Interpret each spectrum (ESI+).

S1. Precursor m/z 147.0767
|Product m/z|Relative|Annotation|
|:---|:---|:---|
|130.050|100|C5H8NO3+ (NH3 lost)|
|84.045|74|C4H6NO+ (CH5NO2 lost)|
|84.081|40||
|130.087|22||
|124.015|18||
|101.071|10|C4H9N2O+ (CH2O2 lost)|
|123.965|10||
|147.076|9|C5H11N2O3+ precursor|
|104.019|9||
|128.951|7||
|88.040|6|C3H6NO2+ (C2H5NO lost)|
|87.100|5||
|101.061|5||
|102.055|4||
|113.024|3||
|101.116|3||
|86.097|3||
|111.044|2||
ID: Best structure, with high confidence: Glutamine, NC(=O)CCC(N)C(=O)O (C5H10N2O3, [M+H]+). Likely class: Carboxylic acids and derivatives. Eluted at 162 s.
Chance of each structure for C5H10N2O3 [M+H]+: 91% Glutamine, NC(=O)CCC(N)C(=O)O; 9% something else

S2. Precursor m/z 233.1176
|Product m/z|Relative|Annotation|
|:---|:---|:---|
|187.112|100|C13H15O+ (CH2O2 lost)|
|117.070|84|C9H9+ (C5H8O3 lost)|
|233.117|42|C14H17O3+ precursor|
|91.055|27|C7H7+ benzyl/tropylium|
|155.086|25|C12H11+ (C2H6O3 lost)|
|215.107|21|C14H15O2+ (H2O lost)|
|183.081|11|C13H11O+ (CH6O2 lost)|
|129.070|8|C10H9+ (C4H8O3 lost)|
|159.081|8|C11H11O+ (C3H6O2 lost)|
|86.097|6||
|105.070|4|C8H9+ (piece *CCc1ccccc1)|
|173.096|4|C12H13O+ (C2H4O2 lost)|
|201.092|4|C13H13O2+ (CH4O lost)|
|141.070|4|C11H9+ (C3H8O3 lost)|
|115.055|3|C9H7+ (C5H10O3 lost)|
|157.101|3|C12H13+ (C2H4O3 lost)|
|109.065|3|C7H9O+ (C7H8O2 lost)|
|191.107|2|C12H15O2+ (C2H2O lost)|
ID: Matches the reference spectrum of Dihydrokavain. Formula C14H16O3, ion [M+H]+, structure COC1=CC(=O)OC(CCc2ccccc2)C1. Belongs to Phenylpropanoids and polyketides > Kavalactones. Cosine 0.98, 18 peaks. Eluted at 165 s.

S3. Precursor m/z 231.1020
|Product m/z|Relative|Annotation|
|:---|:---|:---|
|115.055|100|C9H7+ (C5H8O3 lost)|
|185.096|62|C13H13O+ (CH2O2 lost)|
|153.070|34|C12H9+ (C2H6O3 lost)|
|128.951|32||
|181.065|32|C13H9O+ (CH6O2 lost)|
|155.086|27|C12H11+ (C2H4O3 lost)|
|158.961|25||
|231.102|22|C14H15O3+ precursor|
|213.091|20|C14H13O2+ (H2O lost)|
|199.076|18|C13H11O2+ (CH4O lost)|
|129.070|18|C10H9+ (C4H6O3 lost)|
|146.962|17||
|171.081|14|C12H11O+ (C2H4O2 lost)|
|176.972|12||
|135.945|7||
|91.055|6|C7H7+ (C7H8O3 lost)|
|170.073|6||
|114.972|6||
|157.065|6|C11H9O+ (C3H6O2 lost)|
|143.086|5|C11H11+ (C3H4O3 lost)|
|88.969|5||
|153.956|5||
|55.935|5||
|187.112|4|C13H15O+ (CO2 lost)|
|55.019|4|C3H3O+ (C11H12O2 lost)|
|107.951|3||
|99.045|3|C5H7O2+ (C9H8O lost)|
|98.061|3||
ID: Formula C14H14O3, ion [M+H]+. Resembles Kawain (c1(C=CC2CC(OC)=CC(=O)O2)ccccc1) but not peak for peak; possibly an isomer. Belongs to Phenylpropanoids and polyketides / Kavalactones. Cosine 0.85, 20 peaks. Eluted at 167 s.

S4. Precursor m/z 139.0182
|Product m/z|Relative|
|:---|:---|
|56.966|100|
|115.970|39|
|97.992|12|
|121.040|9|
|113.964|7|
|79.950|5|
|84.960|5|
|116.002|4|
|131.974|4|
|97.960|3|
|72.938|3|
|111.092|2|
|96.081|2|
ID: Unassigned. Eluted at 167 s.

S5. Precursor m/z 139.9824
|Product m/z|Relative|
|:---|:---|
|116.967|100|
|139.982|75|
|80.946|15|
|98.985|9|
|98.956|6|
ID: No annotation. Eluted at 168 s.

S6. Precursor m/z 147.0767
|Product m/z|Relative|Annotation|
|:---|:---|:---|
|130.050|100|C5H8NO3+ (NH3 lost)|
|84.045|76|C4H6NO+ (CH5NO2 lost)|
|84.081|38||
|130.086|22||
|124.015|20||
|104.018|11||
|87.100|11||
|123.965|11||
|147.076|10|C5H11N2O3+ precursor|
|128.951|9||
|101.071|9|C4H9N2O+ (CH2O2 lost)|
|88.040|6|C3H6NO2+ (C2H5NO lost)|
|101.060|5||
|86.097|5||
|102.055|4|C4H8NO2+ (CH3NO lost)|
|113.024|3||
|142.026|3||
|83.050|2||
ID: Best structure, with high confidence: Glutamine, NC(=O)CCC(N)C(=O)O (C5H10N2O3, [M+H]+). Likely class: Carboxylic acids and derivatives. Eluted at 168 s.
Chance of each structure for C5H10N2O3 [M+H]+: 90% Glutamine, NC(=O)CCC(N)C(=O)O; 10% something else

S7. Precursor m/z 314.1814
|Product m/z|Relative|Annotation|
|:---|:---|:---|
|135.102|100|C6H15O3+ (C6H13NO5 lost)|
|73.066|19|C4H9O+|
|89.060|12|C4H9O2+|
|117.092|5|C6H13O2+ (C6H15NO6 lost)|
|85.029|4||
ID: Likely formula C12H24O8 ([M+NH4]+, ion C12H28NO8+). Likely class: Organooxygen compounds. Eluted at 170 s.
Chance of each structure for C12H24O8 [M+NH4]+: 18% CCOCCOCCOC1OC(CO)C(O)C(O)C1O (in silico); 82% something else

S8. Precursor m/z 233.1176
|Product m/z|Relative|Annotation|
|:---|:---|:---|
|187.112|100|C13H15O+ (CH2O2 lost)|
|117.070|84|C9H9+ (C5H8O3 lost)|
|233.118|42|C14H17O3+ precursor|
|91.055|28|C7H7+ benzyl/tropylium|
|155.086|23|C12H11+ (C2H6O3 lost)|
|215.107|19|C14H15O2+ (H2O lost)|
|183.081|11|C13H11O+ (CH6O2 lost)|
|129.070|8|C10H9+ (C4H8O3 lost)|
|159.081|8|C11H11O+ (C3H6O2 lost)|
|173.096|4|C12H13O+ (C2H4O2 lost)|
|105.070|4|C8H9+ (piece *CCc1ccccc1)|
|201.092|4|C13H13O2+ (CH4O lost)|
|115.055|4|C9H7+ (C5H10O3 lost)|
|141.070|3|C11H9+ (C3H8O3 lost)|
|157.102|3|C12H13+ (C2H4O3 lost)|
|109.065|2|C7H9O+ (C7H8O2 lost)|
|111.044|2|C6H7O2+ (C8H10O lost)|
|187.078|2||
|191.107|2|C12H15O2+ (C2H2O lost)|
ID: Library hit: Dihydrokavain; C14H16O3; [M+H]+; COC1=CC(=O)OC(CCc2ccccc2)C1. Class: Phenylpropanoids and polyketides / Kavalactones. Eluted at 171 s.

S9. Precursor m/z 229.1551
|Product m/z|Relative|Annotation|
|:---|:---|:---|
|116.071|100|C5H10NO2+ (C6H11NO lost)|
|86.097|59|C5H12N+ (C6H9NO3 lost)|
|97.992|40||
|229.155|32|C11H21N2O3+ precursor|
|70.066|29|C4H8N+ (C7H13NO3 lost)|
|201.091|20||
|116.002|15||
|56.966|12||
|131.049|11||
|187.986|8||
|143.997|6||
|115.964|6||
|84.960|6||
|141.070|4||
|186.068|3||
|125.986|3||
|169.065|3||
|205.997|3||
|74.976|2||
|126.956|2||
|183.081|2||
|164.971|2||
|197.060|2||
ID: Likely formula C11H20N2O3 ([M+H]+, ion C11H21N2O3+). Likely class: Carboxylic acids and derivatives. Eluted at 172 s.
Chance of each structure for C11H20N2O3 [M+H]+: 20% H-Ile-Pro-OH, CCC(C)C(N)C(=O)N1CCCC1C(=O)O; 8% Leucylproline, CC(C)CC(N)C(=O)N1CCCC1C(=O)O; 72% something else

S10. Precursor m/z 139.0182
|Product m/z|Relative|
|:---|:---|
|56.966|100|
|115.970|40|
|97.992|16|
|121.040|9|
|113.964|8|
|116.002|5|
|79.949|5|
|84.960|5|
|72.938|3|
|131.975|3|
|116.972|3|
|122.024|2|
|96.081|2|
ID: No annotation. Eluted at 173 s.

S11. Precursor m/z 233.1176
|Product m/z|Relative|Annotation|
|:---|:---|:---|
|187.112|100|C13H15O+ (CH2O2 lost)|
|117.070|84|C9H9+ (C5H8O3 lost)|
|233.118|41|C14H17O3+ precursor|
|91.055|29|C7H7+ benzyl/tropylium|
|155.086|24|C12H11+ (C2H6O3 lost)|
|215.107|19|C14H15O2+ (H2O lost)|
|183.081|12|C13H11O+ (CH6O2 lost)|
|129.070|8|C10H9+ (C4H8O3 lost)|
|159.081|8|C11H11O+ (C3H6O2 lost)|
|201.091|4|C13H13O2+ (CH4O lost)|
|141.070|4|C11H9+ (C3H8O3 lost)|
|173.097|4|C12H13O+ (C2H4O2 lost)|
|115.054|4|C9H7+ (C5H10O3 lost)|
|105.070|4|C8H9+ (piece *CCc1ccccc1)|
|157.101|3|C12H13+ (C2H4O3 lost)|
|191.107|3|C12H15O2+ (C2H2O lost)|
|111.045|3|C6H7O2+ (C8H10O lost)|
|109.065|2|C7H9O+ (C7H8O2 lost)|
ID: C14H16O3, seen as [M+H]+. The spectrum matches Dihydrokavain, COC1=CC(=O)OC(CCc2ccccc2)C1 (MSI level 2). (Kavalactones). Eluted at 176 s.

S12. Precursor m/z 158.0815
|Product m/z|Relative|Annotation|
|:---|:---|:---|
|112.076|100|C6H10NO+ (CH2O2 lost)|
|70.066|73|C4H8N+ (C3H4O3 lost)|
|116.071|28|C5H10NO2+ (C2H2O lost)|
|125.003|24||
|158.081|20|C7H12NO3+ precursor|
|106.992|12||
|111.969|8||
|140.071|7|C7H10NO2+ (H2O lost)|
|97.008|5||
|129.979|3||
|95.086|2||
ID: Likely formula C7H11NO3 ([M+H]+, ion C7H12NO3+). Likely class: Carboxylic acids and derivatives. Eluted at 178 s.
Chance of each structure for C7H11NO3 [M+H]+: 41% N-acetylproline, CC(=O)N1CCCC1C(=O)O; 59% something else

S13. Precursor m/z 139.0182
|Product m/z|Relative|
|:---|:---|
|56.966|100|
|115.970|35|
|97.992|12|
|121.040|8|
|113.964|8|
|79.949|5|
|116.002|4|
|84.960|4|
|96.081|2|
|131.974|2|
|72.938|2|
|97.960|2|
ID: Not annotated. Eluted at 179 s.

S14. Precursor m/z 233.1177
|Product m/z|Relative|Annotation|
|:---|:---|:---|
|187.112|100|C13H15O+ (CH2O2 lost)|
|117.070|83|C9H9+ (C5H8O3 lost)|
|233.118|41|C14H17O3+ precursor|
|91.055|27|C7H7+ benzyl/tropylium|
|155.086|24|C12H11+ (C2H6O3 lost)|
|215.107|19|C14H15O2+ (H2O lost)|
|183.081|9|C13H11O+ (CH6O2 lost)|
|159.081|8|C11H11O+ (C3H6O2 lost)|
|129.070|8|C10H9+ (C4H8O3 lost)|
|201.091|4|C13H13O2+ (CH4O lost)|
|173.096|4|C12H13O+ (C2H4O2 lost)|
|157.102|3|C12H13+ (C2H4O3 lost)|
|115.055|3|C9H7+ (C5H10O3 lost)|
|141.070|3|C11H9+ (C3H8O3 lost)|
|105.071|3|C8H9+ (piece *CCc1ccccc1)|
|109.065|3|C7H9O+ (C7H8O2 lost)|
|111.045|3|C6H7O2+ (C8H10O lost)|
|191.107|2|C12H15O2+ (C2H2O lost)|
|187.078|2||
ID: Putatively Dihydrokavain (C14H16O3, [M+H]+): O1C(=O)C=C(OC)CC1CCc1ccccc1. Class: Phenylpropanoids and polyketides > Kavalactones. Eluted at 182 s.

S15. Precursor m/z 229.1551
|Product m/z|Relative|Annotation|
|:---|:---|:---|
|116.071|100|C5H10NO2+ (C6H11NO lost)|
|86.097|59|C5H12N+ (C6H9NO3 lost)|
|97.992|29||
|229.155|20|C11H21N2O3+ precursor|
|201.091|17||
|116.002|11||
|131.049|10||
|56.966|8||
|187.987|8||
|115.965|6||
|70.066|5|C4H8N+ (C7H13NO3 lost)|
|84.960|5||
|141.070|4||
|143.997|4||
|169.065|3||
|125.987|3||
|186.068|3||
|126.956|2||
|183.080|2||
|69.071|2||
ID: Likely formula C11H20N2O3 ([M+H]+, ion C11H21N2O3+). Likely class: Carboxylic acids and derivatives. Eluted at 184 s.
Chance of each structure for C11H20N2O3 [M+H]+: 30% H-Ile-Pro-OH, CCC(C)C(N)C(=O)N1CCCC1C(=O)O; 6% Leucylproline, CC(C)CC(N)C(=O)N1CCCC1C(=O)O; 64% something else

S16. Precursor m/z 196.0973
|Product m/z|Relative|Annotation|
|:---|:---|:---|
|179.070|100|C10H11O3+ (NH3 lost)|
|150.092|87|C9H12NO+ (CH2O2 lost)|
|137.060|68|C8H9O2+ (C2H5NO lost)|
|113.964|39||
|172.978|32||
|133.065|28|C9H9O+ (CH5NO2 lost)|
|131.975|19||
|149.962|18||
|131.951|12||
|126.972|12||
|125.964|11||
|196.097|10|C10H14NO3+ precursor|
|161.060|10|C10H9O2+ (H2O + NH3 lost)|
|154.967|7||
|190.989|7||
|73.029|6|C3H5O2+ (C7H9NO lost)|
|143.975|6||
|172.952|6||
|83.930|5||
|85.946|5||
|144.983|4||
|119.951|4||
|102.948|4||
|84.960|4||
|140.951|4||
|89.060|3||
|125.108|3||
|59.050|3||
ID: Likely formula C10H13NO3 ([M+H]+, ion C10H14NO3+). Eluted at 186 s.
Chance of each structure for C10H13NO3 [M+H]+: 15% 2-amino-3-(4-methoxyphenyl)propanoic acid, COc1ccc(CC(N)C(=O)O)cc1; 85% something else

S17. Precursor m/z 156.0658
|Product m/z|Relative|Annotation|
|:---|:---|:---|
|96.045|100|C5H6NO+ (C2H4O2 lost)|
|110.072|13||
|115.051|10||
|98.024|6|C4H4NO2+ (C3H6O lost)|
|68.050|5|C4H6N+ (C3H4O3 lost)|
|113.964|4||
|114.966|4||
|73.040|3||
|72.938|2||
|132.978|2||
ID: The ion is C7H10NO3+. Eluted at 186 s.

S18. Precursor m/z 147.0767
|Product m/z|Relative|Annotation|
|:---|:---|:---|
|130.050|100|C5H8NO3+ (NH3 lost)|
|84.045|75|C4H6NO+ (CH5NO2 lost)|
|84.081|42||
|124.015|27||
|130.087|22||
|123.965|12||
|104.019|11||
|128.951|10||
|147.076|10|C5H11N2O3+ precursor|
|101.060|8||
|101.071|8|C4H9N2O+ (CH2O2 lost)|
|88.040|6|C3H6NO2+ (C2H5NO lost)|
|102.056|4|C4H8NO2+ (CH3NO lost)|
|111.044|3||
|142.026|3||
|95.013|3||
ID: Best structure, with high confidence: Glutamine, NC(=O)CCC(N)C(=O)O (C5H10N2O3, [M+H]+). Likely class: Carboxylic acids and derivatives. Eluted at 187 s.
Chance of each structure for C5H10N2O3 [M+H]+: 90% Glutamine, NC(=O)CCC(N)C(=O)O; 10% something else

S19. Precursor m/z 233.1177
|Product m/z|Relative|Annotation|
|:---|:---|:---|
|187.112|100|C13H15O+ (CH2O2 lost)|
|117.070|85|C9H9+ (C5H8O3 lost)|
|233.118|46|C14H17O3+ precursor|
|91.055|27|C7H7+ benzyl/tropylium|
|155.086|24|C12H11+ (C2H6O3 lost)|
|215.107|21|C14H15O2+ (H2O lost)|
|183.081|10|C13H11O+ (CH6O2 lost)|
|129.070|8|C10H9+ (C4H8O3 lost)|
|159.081|8|C11H11O+ (C3H6O2 lost)|
|115.055|5|C9H7+ (C5H10O3 lost)|
|201.091|5|C13H13O2+ (CH4O lost)|
|173.097|4|C12H13O+ (C2H4O2 lost)|
|105.071|4|C8H9+ (piece *CCc1ccccc1)|
|141.070|3|C11H9+ (C3H8O3 lost)|
|157.101|3|C12H13+ (C2H4O3 lost)|
|191.107|3|C12H15O2+ (C2H2O lost)|
|109.066|3|C7H9O+ (C7H8O2 lost)|
|111.045|2|C6H7O2+ (C8H10O lost)|
ID: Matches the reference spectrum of Dihydrokavain. Formula C14H16O3, ion [M+H]+, structure COC1=CC(=O)OC(CCc2ccccc2)C1. Class: Phenylpropanoids and polyketides / Kavalactones. Eluted at 188 s.

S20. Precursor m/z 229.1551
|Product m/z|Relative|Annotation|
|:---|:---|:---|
|116.071|100|C5H10NO2+ (C6H11NO lost)|
|86.097|59|C5H12N+ (C6H9NO3 lost)|
|97.992|29||
|201.091|20||
|229.155|20|C11H21N2O3+ precursor|
|116.002|12||
|131.049|9||
|56.966|9||
|187.986|6||
|70.066|6|C4H8N+ (C7H13NO3 lost)|
|115.964|5||
|84.960|5||
|143.996|3||
|186.068|3||
|141.070|3||
|126.956|3||
|169.065|3||
|183.080|3||
|125.987|2||
|205.997|2||
ID: Likely formula C11H20N2O3 ([M+H]+, ion C11H21N2O3+). Likely class: Carboxylic acids and derivatives. Eluted at 189 s.
Chance of each structure for C11H20N2O3 [M+H]+: 30% H-Ile-Pro-OH, CCC(C)C(N)C(=O)N1CCCC1C(=O)O; 6% Leucylproline, CC(C)CC(N)C(=O)N1CCCC1C(=O)O; 64% something else

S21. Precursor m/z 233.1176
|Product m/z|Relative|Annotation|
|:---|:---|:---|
|187.112|100|C13H15O+ (CH2O2 lost)|
|117.070|79|C9H9+ (C5H8O3 lost)|
|233.118|42|C14H17O3+ precursor|
|91.055|26|C7H7+ benzyl/tropylium|
|155.086|23|C12H11+ (C2H6O3 lost)|
|215.107|19|C14H15O2+ (H2O lost)|
|183.081|10|C13H11O+ (CH6O2 lost)|
|129.070|8|C10H9+ (C4H8O3 lost)|
|159.081|7|C11H11O+ (C3H6O2 lost)|
|201.091|4|C13H13O2+ (CH4O lost)|
|173.097|4|C12H13O+ (C2H4O2 lost)|
|115.055|4|C9H7+ (C5H10O3 lost)|
|105.071|3|C8H9+ (piece *CCc1ccccc1)|
|141.070|3|C11H9+ (C3H8O3 lost)|
|157.101|3|C12H13+ (C2H4O3 lost)|
|111.044|2|C6H7O2+ (C8H10O lost)|
|109.065|2|C7H9O+ (C7H8O2 lost)|
|191.107|2|C12H15O2+ (C2H2O lost)|
ID: Dihydrokavain, C14H16O3, [M+H]+, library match (level 2). SMILES COC1=CC(=O)OC(CCc2ccccc2)C1. Belongs to Phenylpropanoids and polyketides / Kavalactones. Eluted at 194 s.

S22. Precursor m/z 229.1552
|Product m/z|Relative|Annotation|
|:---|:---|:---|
|116.071|100|C5H10NO2+ (C6H11NO lost)|
|86.097|60|C5H12N+ (C6H9NO3 lost)|
|97.992|29||
|201.091|18||
|229.155|17|C11H21N2O3+ precursor|
|116.002|11||
|131.049|9||
|56.966|9||
|187.987|8||
|115.964|6||
|84.960|4||
|125.987|4||
|141.070|4||
|70.066|3||
|143.997|3||
|169.065|3||
|186.068|2||
|126.956|2||
ID: Likely formula C11H20N2O3 ([M+H]+, ion C11H21N2O3+). Likely class: Carboxylic acids and derivatives. Eluted at 195 s.
Chance of each structure for C11H20N2O3 [M+H]+: 22% H-Ile-Pro-OH, CCC(C)C(N)C(=O)N1CCCC1C(=O)O; 5% Leucylproline, CC(C)CC(N)C(=O)N1CCCC1C(=O)O; 73% something else

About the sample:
Source: Piper methysticum
MS platform: Q Exactive
Study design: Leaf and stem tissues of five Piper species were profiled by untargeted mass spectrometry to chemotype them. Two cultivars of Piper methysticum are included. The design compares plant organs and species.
Run details: material: leaf; strain: Issa
Project: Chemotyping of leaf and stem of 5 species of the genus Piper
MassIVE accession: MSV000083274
